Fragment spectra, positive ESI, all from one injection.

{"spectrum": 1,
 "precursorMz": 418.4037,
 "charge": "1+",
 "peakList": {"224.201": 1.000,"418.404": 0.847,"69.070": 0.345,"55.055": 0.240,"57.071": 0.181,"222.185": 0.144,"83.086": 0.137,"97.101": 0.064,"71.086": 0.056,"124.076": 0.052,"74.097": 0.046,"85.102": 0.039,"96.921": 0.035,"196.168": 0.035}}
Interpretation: Composition C28H52NO+; not identified further. Confidence 0.99. Observed at 338 s.
Fragment ions: 55.055 C4H7+; 57.071 C4H9+; 69.070 C5H9+; 71.086 C5H11+; 74.097 C4H12N+; 83.086 C6H11+; 97.101 C7H13+; 124.076 C7H10NO+; 222.185 C14H24NO+; 224.201 C14H26NO+; 418.404 C28H52NO+ precursor

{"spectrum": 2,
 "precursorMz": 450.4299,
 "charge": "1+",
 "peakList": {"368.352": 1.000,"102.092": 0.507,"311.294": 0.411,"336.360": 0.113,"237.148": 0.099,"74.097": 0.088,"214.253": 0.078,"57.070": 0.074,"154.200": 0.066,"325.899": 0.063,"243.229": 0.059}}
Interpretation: Composition C29H56NO2+; not identified further. Confidence 0.97. Observed at 338 s.
Fragment ions: 57.070 C4H9+; 74.097 C4H12N+; 102.092 C5H12NO+; 214.253 C14H32N+; 311.294 C20H39O2+; 368.352 C23H46NO2+

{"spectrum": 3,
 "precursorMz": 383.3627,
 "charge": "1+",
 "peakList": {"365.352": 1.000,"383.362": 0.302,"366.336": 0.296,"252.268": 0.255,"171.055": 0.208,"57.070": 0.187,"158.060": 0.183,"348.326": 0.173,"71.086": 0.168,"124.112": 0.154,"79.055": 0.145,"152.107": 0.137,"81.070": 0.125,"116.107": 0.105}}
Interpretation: Likely formula C23H46N2O2 ([M+H]+, ion C23H47N2O2+). Confidence 0.80. Observed at 337 s.
Fragment ions: 57.070 C4H9+; 71.086 C5H11+; 79.055 C6H7+; 81.070 C6H9+; 116.107 C6H14NO+; 124.112 C8H14N+; 152.107 C9H14NO+; 252.268 C17H34N+; 348.326 C23H42NO+; 365.352 C23H45N2O+; 366.336 C23H44NO2+; 383.362 C23H47N2O2+ precursor

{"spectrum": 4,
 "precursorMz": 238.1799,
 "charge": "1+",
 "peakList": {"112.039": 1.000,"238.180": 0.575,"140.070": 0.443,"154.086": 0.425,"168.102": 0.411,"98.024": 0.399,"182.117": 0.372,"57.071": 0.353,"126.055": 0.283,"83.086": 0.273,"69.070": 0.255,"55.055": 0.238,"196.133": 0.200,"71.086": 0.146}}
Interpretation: Composition C14H24NO2+; not identified further. Confidence 0.96. Observed at 335 s.
Fragment ions: 55.055 C4H7+; 57.071 C4H9+; 69.070 C5H9+; 71.086 C5H11+; 83.086 C6H11+; 98.024 C4H4NO2+; 112.039 C5H6NO2+; 126.055 C6H8NO2+; 140.070 C7H10NO2+; 154.086 C8H12NO2+; 168.102 C9H14NO2+; 182.117 C10H16NO2+; 196.133 C11H18NO2+; 238.180 C14H24NO2+ precursor

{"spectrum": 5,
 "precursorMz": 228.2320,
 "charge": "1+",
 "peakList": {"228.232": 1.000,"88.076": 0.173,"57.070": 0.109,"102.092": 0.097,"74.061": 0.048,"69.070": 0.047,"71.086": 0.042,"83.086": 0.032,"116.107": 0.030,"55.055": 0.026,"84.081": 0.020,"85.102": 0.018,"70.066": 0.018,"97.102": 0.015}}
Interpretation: [M+H]+ of C14H29NO: Tetradecanamide, CCCCCCCCCCCCCC(N)=O, or an isomer much like it. Class: Fatty Acyls. Confidence 0.93. Observed at 337 s.
Possible structures for C14H29NO [M+H]+ (probability): 93% Tetradecanamide, CCCCCCCCCCCCCC(N)=O; 7% none of these
Fragment ions: 55.055 C4H7+; 57.070 C4H9+; 69.070 C5H9+; 70.066 C4H8N+; 71.086 C5H11+; 74.061 C3H8NO+; 83.086 C6H11+; 84.081 C5H10N+; 85.102 C6H13+; 88.076 C4H10NO+; 97.102 C7H13+; 102.092 C5H12NO+; 116.107 C6H14NO+; 228.232 C14H30NO+ precursor

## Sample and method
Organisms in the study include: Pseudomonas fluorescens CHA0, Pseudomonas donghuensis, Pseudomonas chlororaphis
Mass spectrometer: Q Exactive HF
Preparation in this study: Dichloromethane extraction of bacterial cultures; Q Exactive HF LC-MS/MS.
Extract: dichloromethane
Study: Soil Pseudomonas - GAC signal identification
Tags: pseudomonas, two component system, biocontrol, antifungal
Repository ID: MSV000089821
